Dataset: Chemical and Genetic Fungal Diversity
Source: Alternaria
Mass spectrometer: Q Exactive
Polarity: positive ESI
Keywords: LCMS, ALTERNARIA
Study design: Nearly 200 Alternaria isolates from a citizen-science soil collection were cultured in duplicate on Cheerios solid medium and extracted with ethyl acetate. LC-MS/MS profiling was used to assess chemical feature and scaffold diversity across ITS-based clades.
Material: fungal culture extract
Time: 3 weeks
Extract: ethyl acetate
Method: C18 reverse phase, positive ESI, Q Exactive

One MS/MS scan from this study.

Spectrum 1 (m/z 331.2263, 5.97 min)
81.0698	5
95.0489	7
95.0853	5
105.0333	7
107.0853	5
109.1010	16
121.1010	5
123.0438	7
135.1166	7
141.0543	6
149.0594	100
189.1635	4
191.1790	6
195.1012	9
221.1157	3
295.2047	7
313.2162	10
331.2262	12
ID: Composition C21H31O3+; not identified further. Estimated probability 1.00.
